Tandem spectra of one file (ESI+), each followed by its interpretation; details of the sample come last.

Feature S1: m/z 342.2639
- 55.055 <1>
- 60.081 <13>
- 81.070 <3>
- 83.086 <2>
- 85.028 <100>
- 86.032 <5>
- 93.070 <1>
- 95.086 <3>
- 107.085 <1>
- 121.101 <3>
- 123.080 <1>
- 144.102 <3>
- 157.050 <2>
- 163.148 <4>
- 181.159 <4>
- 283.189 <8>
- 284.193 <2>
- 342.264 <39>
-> Lipid: CAR 12:1 (C19H35NO4, [M+H]+). Retention 4.1 min.
Peaks:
  60.081: C3H10N+
  85.028: C4H5O2+
  163.148: C12H19+ (loss of C7H17NO4)
  283.189: C16H27O4+ (loss of C3H9N)
  342.264: C19H36NO4+ (precursor)

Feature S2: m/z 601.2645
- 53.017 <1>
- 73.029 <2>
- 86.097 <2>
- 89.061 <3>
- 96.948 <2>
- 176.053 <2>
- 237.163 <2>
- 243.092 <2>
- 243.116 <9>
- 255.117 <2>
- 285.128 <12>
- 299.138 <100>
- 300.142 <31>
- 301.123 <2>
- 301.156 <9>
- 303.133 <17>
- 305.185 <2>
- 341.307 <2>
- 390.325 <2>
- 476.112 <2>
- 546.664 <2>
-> The ion is C33H37N4O7+. Retention 4.2 min.
Peaks:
  243.116: C19H15+
  285.128: C21H17O+
  299.138: C17H19N2O3+
  303.133: C16H19N2O4+

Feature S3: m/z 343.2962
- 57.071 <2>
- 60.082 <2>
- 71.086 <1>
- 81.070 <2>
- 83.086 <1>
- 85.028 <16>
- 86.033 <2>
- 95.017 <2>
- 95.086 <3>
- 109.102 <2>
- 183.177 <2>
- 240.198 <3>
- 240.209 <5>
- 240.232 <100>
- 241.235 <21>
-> The ion is C19H39N2O3+. Class: Carboxylic acids and derivatives. Retention 4.2 min.
Peaks:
  85.028: C4H5O2+
  240.232: C15H30NO+ (loss of C4H9NO2)

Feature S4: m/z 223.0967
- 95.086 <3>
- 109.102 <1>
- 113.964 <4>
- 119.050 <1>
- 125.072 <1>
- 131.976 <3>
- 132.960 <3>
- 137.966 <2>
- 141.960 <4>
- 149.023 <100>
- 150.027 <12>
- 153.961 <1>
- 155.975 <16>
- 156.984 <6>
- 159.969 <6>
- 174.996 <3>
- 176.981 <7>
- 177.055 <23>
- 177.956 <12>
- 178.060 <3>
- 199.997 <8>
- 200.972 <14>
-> C12H14O4, seen as [M+H]+; assigned to Diethyl phthalate, CCOC(=O)c1ccccc1C(=O)OCC. Retention 4.2 min.
Ranked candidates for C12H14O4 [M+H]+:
  Diethyl phthalate, CCOC(=O)c1ccccc1C(=O)OCC, p=0.93
  none of these, p=0.07
Peaks:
  149.023: C8H5O3+ (loss of C4H10O)
  177.055: C10H9O3+ (loss of C2H6O)

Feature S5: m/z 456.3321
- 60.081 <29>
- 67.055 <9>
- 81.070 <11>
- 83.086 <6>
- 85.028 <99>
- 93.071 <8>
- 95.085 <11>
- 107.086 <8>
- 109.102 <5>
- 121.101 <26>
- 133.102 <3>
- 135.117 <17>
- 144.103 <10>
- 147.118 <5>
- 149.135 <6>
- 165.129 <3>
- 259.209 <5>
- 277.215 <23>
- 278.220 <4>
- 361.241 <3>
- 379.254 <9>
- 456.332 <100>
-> Lipid: CAR 18:2;O2 (C25H45NO6, [M+H]+). Only the carbons, unsaturation and extra oxygens of the chain are known. Retention 4.3 min.
Peaks:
  60.081: C3H10N+
  67.055: C5H7+
  81.070: C6H9+
  83.086: C6H11+
  85.028: C4H5O2+
  93.071: C7H9+
  95.085: C7H11+
  107.086: C8H11+
  109.102: C8H13+
  121.101: C9H13+
  135.117: C10H15+
  144.103: C7H14NO2+
  277.215: C18H29O2+ (loss of C7H17NO4)
  456.332: C25H46NO6+ (precursor)

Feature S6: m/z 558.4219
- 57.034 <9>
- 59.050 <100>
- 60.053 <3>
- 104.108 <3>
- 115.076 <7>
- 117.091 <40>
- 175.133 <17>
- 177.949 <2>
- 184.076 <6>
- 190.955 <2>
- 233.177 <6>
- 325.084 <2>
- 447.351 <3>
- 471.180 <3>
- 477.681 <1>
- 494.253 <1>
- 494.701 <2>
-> C27H56O10, seen as [M+NH4]+; assigned to PPG (9), CC(O)COC(C)COC(C)COC(C)COC(C)COC(C)COC(C)COC(C)COC(C)CO. Retention 4.3 min.
Ranked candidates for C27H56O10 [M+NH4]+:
  PPG (9), CC(O)COC(C)COC(C)COC(C)COC(C)COC(C)COC(C)COC(C)COC(C)CO, p=0.96
  none of these, p=0.04
Peaks:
  57.034: C3H5O+
  59.050: C3H7O+
  117.091: C6H13O2+
  175.133: C9H19O3+
  184.076: C12H10NO+

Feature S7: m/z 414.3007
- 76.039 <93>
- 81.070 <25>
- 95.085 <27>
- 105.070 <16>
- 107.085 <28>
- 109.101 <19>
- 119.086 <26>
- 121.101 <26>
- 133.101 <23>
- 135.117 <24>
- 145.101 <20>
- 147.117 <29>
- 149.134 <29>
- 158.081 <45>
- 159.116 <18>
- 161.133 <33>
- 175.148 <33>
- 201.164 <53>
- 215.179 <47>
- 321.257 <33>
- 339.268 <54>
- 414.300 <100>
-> The ion is C26H40NO3+. Class: Steroids and steroid derivatives. Possibly formed in the source. Retention 4.3 min.
Peaks:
  76.039: C2H6NO2+
  81.070: C6H9+
  95.085: C7H11+
  105.070: C8H9+
  107.085: C8H11+
  109.101: C8H13+
  119.086: C9H11+
  121.101: C9H13+
  133.101: C10H13+
  135.117: C10H15+
  145.101: C11H13+
  147.117: C11H15+
  158.081: C7H12NO3+
  159.116: C12H15+
  161.133: C12H17+
  175.148: C13H19+
  201.164: C15H21+
  215.179: C16H23+ (loss of C10H17NO3)
  321.257: C24H33+ (loss of C2H7NO3)
  339.268: C24H35O+ (loss of C2H5NO2)
  414.300: C26H40NO3+ (precursor)

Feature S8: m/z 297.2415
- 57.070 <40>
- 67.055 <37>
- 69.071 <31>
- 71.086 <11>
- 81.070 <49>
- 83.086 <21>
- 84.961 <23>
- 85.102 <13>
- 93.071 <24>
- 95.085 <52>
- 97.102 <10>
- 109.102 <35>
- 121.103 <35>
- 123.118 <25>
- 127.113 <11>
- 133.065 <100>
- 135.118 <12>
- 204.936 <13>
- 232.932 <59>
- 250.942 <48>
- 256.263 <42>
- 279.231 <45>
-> The ion is C18H33O3+. Retention 4.4 min.
Peaks:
  57.070: C4H9+
  67.055: C5H7+
  69.071: C5H9+
  71.086: C5H11+
  81.070: C6H9+
  83.086: C6H11+
  85.102: C6H13+
  93.071: C7H9+
  95.085: C7H11+
  97.102: C7H13+
  127.113: C8H15O+ (loss of C10H18O2)
  133.065: C9H9O+ (loss of C9H24O2)
  279.231: C18H31O2+ (loss of H2O)

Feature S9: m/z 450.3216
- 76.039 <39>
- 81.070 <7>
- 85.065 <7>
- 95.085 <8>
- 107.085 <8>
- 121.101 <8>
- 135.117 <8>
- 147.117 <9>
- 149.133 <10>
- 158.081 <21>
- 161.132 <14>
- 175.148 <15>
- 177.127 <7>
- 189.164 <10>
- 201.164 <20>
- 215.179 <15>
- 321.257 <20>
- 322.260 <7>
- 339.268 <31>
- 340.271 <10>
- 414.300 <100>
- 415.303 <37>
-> [M+H]+, C26H43NO5, C(=O)(O)CNC(=O)CCC(C)C1CCC2C3C(O)CC4CC(O)CCC4(C)C3CCC12C, Glycoursodeoxycholic acid [level 2] No standard was run, so an isomer is possible. Retention 4.4 min.
Peaks:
  76.039: C2H6NO2+
  81.070: C6H9+
  85.065: C5H9O+
  95.085: C7H11+
  107.085: C8H11+
  121.101: C9H13+
  135.117: C10H15+
  147.117: C11H15+
  149.133: C11H17+
  158.081: C7H12NO3+ (*C(C)CCC(=O)NCC(=O)O)
  161.132: C12H17+
  175.148: C13H19+
  177.127: C12H17O+
  189.164: C14H21+
  201.164: C15H21+
  215.179: C16H23+
  321.257: C24H33+ (loss of C2H11NO5)
  339.268: C24H35O+ (loss of C2H9NO4)
  414.300: C26H40NO3+ (loss of 2 H2O)

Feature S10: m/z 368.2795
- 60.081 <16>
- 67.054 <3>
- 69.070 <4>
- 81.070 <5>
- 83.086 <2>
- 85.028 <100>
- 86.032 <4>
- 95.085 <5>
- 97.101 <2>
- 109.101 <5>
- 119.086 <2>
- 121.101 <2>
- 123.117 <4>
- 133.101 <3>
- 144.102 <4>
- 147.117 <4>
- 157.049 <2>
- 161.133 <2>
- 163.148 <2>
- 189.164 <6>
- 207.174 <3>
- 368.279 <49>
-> [M+H]+ of CAR 14:2, C21H37NO4 (rule-based lipid annotation). Retention 4.4 min.
Peaks:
  60.081: C3H10N+
  69.070: C5H9+
  81.070: C6H9+
  85.028: C4H5O2+
  95.085: C7H11+
  109.101: C8H13+
  123.117: C9H15+
  147.117: C11H15+
  189.164: C14H21+ (loss of C7H17NO4)
  368.279: C21H38NO4+ (precursor)

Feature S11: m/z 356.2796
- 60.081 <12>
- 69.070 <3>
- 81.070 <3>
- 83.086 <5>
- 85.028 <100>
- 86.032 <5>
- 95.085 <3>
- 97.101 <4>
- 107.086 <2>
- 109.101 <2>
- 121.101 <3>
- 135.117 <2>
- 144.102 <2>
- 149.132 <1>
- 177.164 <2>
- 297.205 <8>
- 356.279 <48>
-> [M+H]+ of CAR 13:1, C20H37NO4 (rule-based lipid annotation). Retention 4.4 min.
Peaks:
  60.081: C3H10N+
  83.086: C6H11+
  85.028: C4H5O2+
  97.101: C7H13+
  297.205: C17H29O4+ (loss of C3H9N)
  356.279: C20H38NO4+ (precursor)

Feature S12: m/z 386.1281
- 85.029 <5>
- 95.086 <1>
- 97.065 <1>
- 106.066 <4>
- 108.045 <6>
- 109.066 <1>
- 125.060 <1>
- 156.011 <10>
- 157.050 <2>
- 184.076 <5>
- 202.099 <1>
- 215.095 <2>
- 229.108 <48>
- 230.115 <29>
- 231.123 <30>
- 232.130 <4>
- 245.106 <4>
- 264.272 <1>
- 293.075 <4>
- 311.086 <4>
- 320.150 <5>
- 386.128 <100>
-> The ion is C18H20N5O3S+. Class: Benzene and substituted derivatives. Retention 4.4 min.
Peaks:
  85.029: C4H5O2+
  106.066: C7H8N+
  156.011: C6H6NO2S+
  229.108: C12H13N4O+ (loss of C6H7NO2S)
  230.115: C12H14N4O+•
  231.123: C12H15N4O+ (loss of C6H5NO2S)
  293.075: C17H13N2OS+ (loss of CH7N3O2)
  311.086: C17H15N2O2S+ (loss of CH5N3O)
  320.150: C18H18N5O+ (loss of H2O2S)
  386.128: C18H20N5O3S+ (precursor)

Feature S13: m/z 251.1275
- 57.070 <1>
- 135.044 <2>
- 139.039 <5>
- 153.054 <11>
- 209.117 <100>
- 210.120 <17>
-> The ion is C14H19O4+. Retention 4.5 min.
Ranked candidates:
  CCCCCc1oc(CCC(=O)O)c(C(=O)O)c1C as [M+H-H2O]+, p=0.12
  (7-methoxy-2,2-dimethyl-3,4-dihydrochromen-6-yl) acetate, COc1cc2c(cc1OC(C)=O)CCC(C)(C)O2 as [M+H]+, p=0.10
  none of these, p=0.78
Peaks:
  139.039: C7H7O3+ (loss of C7H12O)
  153.054: C8H9O3+ (loss of C6H10O)
  209.117: C12H17O3+ (loss of C2H2O)

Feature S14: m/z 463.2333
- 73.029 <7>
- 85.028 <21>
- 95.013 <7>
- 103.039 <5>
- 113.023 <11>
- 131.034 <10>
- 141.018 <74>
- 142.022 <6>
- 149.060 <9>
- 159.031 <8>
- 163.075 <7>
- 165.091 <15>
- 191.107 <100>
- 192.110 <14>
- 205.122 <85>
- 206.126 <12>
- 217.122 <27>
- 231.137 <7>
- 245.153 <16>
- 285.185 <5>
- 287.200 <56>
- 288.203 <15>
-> The ion is C25H35O8+. Retention 4.5 min.
Peaks:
  73.029: C3H5O2+
  85.028: C4H5O2+
  95.013: C5H3O2+
  103.039: C4H7O3+
  113.023: C5H5O3+
  131.034: C5H7O4+
  141.018: C6H5O4+
  149.060: C9H9O2+
  163.075: C10H11O2+
  165.091: C10H13O2+
  191.107: C12H15O2+
  205.122: C13H17O2+
  217.122: C14H17O2+
  231.137: C15H19O2+
  245.153: C16H21O2+
  285.185: C19H25O2+ (loss of C6H10O6)
  287.200: C19H27O2+ (loss of C6H8O6)

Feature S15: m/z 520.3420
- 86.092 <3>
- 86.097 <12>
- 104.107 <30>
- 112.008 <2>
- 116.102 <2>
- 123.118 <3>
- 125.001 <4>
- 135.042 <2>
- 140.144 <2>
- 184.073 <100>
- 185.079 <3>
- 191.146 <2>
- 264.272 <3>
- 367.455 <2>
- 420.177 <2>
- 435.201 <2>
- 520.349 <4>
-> Lipid: LPC 18:2 (C26H50NO7P, [M+H]+). Retention 4.5 min.
Peaks:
  86.097: C5H12N+
  104.107: C5H14NO+
  184.073: C5H15NO4P+

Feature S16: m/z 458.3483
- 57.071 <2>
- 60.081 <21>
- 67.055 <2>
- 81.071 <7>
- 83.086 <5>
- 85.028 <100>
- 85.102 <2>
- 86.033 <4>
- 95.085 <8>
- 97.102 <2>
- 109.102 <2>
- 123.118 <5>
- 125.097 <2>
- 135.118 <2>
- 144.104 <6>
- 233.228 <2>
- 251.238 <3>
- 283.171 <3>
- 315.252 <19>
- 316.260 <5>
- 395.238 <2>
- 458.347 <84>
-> acylcarnitine; CAR 18:1;O2; C25H47NO6; [M+H]+. Only the carbons, unsaturation and extra oxygens of the chain are known. Retention 4.5 min.
Peaks:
  60.081: C3H10N+
  81.071: C6H9+
  83.086: C6H11+
  85.028: C4H5O2+
  95.085: C7H11+
  315.252: C18H35O4+ (loss of C7H13NO2)
  458.347: C25H48NO6+ (precursor)

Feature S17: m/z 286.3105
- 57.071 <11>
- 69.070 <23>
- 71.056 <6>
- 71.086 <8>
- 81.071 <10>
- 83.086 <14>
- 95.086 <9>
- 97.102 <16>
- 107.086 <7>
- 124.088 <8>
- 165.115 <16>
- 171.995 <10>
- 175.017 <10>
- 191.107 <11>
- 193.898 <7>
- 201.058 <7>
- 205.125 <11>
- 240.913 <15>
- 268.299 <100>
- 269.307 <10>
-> Ion C18H40NO+, likely [M+H]+ of C18H39NO; structure open. Retention 4.6 min.
Peaks:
  57.071: C4H9+
  69.070: C5H9+
  71.086: C5H11+
  81.071: C6H9+
  83.086: C6H11+
  95.086: C7H11+ (loss of C11H29NO)
  97.102: C7H13+ (loss of C11H27NO)
  268.299: C18H38N+ (loss of H2O)

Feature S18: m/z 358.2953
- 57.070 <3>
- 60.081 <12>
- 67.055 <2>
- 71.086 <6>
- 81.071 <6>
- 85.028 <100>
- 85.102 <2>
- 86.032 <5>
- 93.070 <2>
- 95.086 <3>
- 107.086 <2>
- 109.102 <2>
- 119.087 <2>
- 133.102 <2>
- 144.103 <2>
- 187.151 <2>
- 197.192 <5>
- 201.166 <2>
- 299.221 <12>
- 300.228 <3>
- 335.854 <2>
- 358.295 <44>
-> CAR 13:0, C20H39NO4, [M+H]+; acylcarnitine by its class-specific fragments. Branching and the place of the chain on the backbone are not determined. Retention 4.6 min.
Peaks:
  60.081: C3H10N+
  71.086: C5H11+
  81.071: C6H9+
  85.028: C4H5O2+
  299.221: C17H31O4+ (loss of C3H9N)
  358.295: C20H40NO4+ (precursor)

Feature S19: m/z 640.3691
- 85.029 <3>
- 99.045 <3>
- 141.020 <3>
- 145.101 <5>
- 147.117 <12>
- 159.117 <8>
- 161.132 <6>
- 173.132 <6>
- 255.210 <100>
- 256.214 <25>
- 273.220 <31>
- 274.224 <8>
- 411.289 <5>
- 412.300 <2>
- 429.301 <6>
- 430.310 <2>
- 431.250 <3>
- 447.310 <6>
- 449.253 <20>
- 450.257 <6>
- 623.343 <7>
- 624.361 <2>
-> Ion C33H54NO11+, likely [M+NH4]+ of C33H50O11; structure open. Class: Steroids and steroid derivatives. Retention 4.7 min.
Peaks:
  145.101: C11H13+
  147.117: C11H15+
  159.117: C12H15+
  161.132: C12H17+
  173.132: C13H17+
  255.210: C19H27+
  273.220: C19H29O+
  411.289: C27H39O3+
  429.301: C27H41O4+
  447.310: C27H43O5+ (loss of C6H11NO6)
  449.253: C25H37O7+ (loss of C8H17NO4)
  623.343: C33H51O11+ (loss of NH3)

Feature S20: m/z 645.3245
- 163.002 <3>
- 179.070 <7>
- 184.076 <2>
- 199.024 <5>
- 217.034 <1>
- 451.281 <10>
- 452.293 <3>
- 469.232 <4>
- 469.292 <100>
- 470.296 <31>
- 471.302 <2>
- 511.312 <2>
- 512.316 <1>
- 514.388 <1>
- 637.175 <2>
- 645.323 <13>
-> Ion C33H50NaO11+, likely [M+Na]+ of C33H50O11; structure open. Class: Steroids and steroid derivatives. Retention 4.7 min.
Peaks:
  179.070: C10H11O3+
  199.024: C8H7O6+
  451.281: C27H40NaO4+ (loss of C6H10O7)
  469.292: C27H42NaO5+ (loss of C6H8O6)
  645.323: C33H50NaO11+ (precursor)

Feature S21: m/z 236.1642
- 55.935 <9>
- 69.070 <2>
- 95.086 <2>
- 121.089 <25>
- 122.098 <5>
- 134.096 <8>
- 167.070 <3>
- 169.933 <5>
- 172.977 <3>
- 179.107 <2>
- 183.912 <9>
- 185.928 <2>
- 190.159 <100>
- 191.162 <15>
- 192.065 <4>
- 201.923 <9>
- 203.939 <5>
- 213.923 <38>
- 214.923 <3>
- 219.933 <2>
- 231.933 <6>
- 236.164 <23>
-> Ion C14H22NO2+, likely [M+H]+ of C14H21NO2; structure open. Class: Carboxylic acids and derivatives. Retention 4.7 min.
Ranked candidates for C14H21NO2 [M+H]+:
  2-(2,6-dimethylanilino)-4-methylpentanoic acid, Cc1cccc(C)c1NC(CC(C)C)C(=O)O, p=0.18
  2-(3,5-dimethylanilino)-4-methylpentanoic acid, Cc1cc(C)cc(NC(CC(C)C)C(=O)O)c1, p=0.14
  none of these, p=0.68
Peaks:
  121.089: C8H11N+•
  134.096: C9H12N+ (loss of C5H10O2)
  190.159: C13H20N+ (loss of CH2O2)
  236.164: C14H22NO2+ (precursor)

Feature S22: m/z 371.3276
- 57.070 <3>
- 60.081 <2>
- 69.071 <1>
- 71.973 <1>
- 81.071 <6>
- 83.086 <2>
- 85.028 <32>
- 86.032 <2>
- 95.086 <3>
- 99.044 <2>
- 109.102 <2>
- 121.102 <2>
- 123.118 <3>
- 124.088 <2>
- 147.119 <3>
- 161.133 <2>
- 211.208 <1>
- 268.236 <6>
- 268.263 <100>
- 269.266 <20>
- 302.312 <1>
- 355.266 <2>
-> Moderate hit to Myristamidopropyl betaine, CCCCCCCCCCCCCC(=O)NCCC[N+](C)(C)CC(=O)O; C21H43N2O3 as [M]+. The formula is firmer than the structure. The spectrum does not place double bonds or branches. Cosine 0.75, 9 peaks. Retention 4.8 min.
Peaks:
  57.070: C4H9+
  69.071: C5H9+
  81.071: C6H9+
  83.086: C6H11+
  95.086: C7H11+
  123.118: C9H15+
  268.263: C17H34NO+ (loss of C4H9NO2)

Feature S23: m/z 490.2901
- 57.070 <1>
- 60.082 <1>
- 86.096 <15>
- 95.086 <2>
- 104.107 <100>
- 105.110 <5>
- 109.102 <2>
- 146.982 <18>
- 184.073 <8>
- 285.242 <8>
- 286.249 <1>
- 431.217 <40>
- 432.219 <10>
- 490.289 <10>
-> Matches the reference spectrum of LPC 14:0: C22H46NO7P, ion [M+Na]+. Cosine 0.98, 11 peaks. Retention 4.8 min.
Peaks:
  57.070: C4H9+
  60.082: C3H10N+
  86.096: C5H12N+
  95.086: C7H11+
  104.107: C5H14NO+
  109.102: C8H13+
  146.982: C2H5NaO4P+
  285.242: C17H33O3+
  431.217: C19H37NaO7P+ (loss of C3H9N)
  490.289: C22H46NNaO7P+ (precursor)

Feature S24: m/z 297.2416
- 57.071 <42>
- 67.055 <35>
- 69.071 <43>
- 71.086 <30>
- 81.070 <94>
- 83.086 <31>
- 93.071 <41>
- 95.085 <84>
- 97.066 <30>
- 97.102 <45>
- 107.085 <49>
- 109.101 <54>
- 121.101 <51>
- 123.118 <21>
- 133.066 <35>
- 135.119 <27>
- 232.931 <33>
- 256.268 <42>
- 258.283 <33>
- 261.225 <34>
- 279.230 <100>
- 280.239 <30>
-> The ion is C18H33O3+. Retention 4.8 min.
Peaks:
  57.071: C4H9+
  67.055: C5H7+
  69.071: C5H9+
  71.086: C5H11+
  81.070: C6H9+
  83.086: C6H11+
  93.071: C7H9+
  95.085: C7H11+
  97.066: C6H9O+
  97.102: C7H13+
  107.085: C8H11+ (loss of C10H22O3)
  109.101: C8H13+ (loss of C10H20O3)
  121.101: C9H13+ (loss of C9H20O3)
  123.118: C9H15+ (loss of C9H18O3)
  279.230: C18H31O2+ (loss of H2O)

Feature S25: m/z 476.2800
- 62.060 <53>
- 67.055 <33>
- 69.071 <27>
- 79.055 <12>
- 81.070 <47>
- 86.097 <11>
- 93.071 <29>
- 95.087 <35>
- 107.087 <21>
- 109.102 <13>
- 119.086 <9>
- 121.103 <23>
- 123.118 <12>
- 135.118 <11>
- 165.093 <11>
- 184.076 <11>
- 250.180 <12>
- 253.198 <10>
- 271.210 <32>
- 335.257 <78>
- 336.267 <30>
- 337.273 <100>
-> The ion is C23H43NO7P+. Class: Glycerophospholipids. Retention 4.9 min.
Peaks:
  62.060: C2H8NO+
  67.055: C5H7+
  69.071: C5H9+
  79.055: C6H7+
  81.070: C6H9+
  86.097: C5H12N+
  93.071: C7H9+
  119.086: C9H11+
  123.118: C9H15+
  184.076: C12H10NO+
  250.180: C15H24NO2+
  335.257: C21H35O3+ (loss of C2H8NO4P)
  336.267: C17H39NO3P+ (loss of C6H4O4)
  337.273: C21H37O3+ (loss of C2H6NO4P)

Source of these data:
Source: Homo sapiens
MS platform: Q Exactive
Preparation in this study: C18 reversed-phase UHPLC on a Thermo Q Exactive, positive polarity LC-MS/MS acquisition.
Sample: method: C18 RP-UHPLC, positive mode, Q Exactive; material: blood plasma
Data set: ONR HumanStudy
Accession: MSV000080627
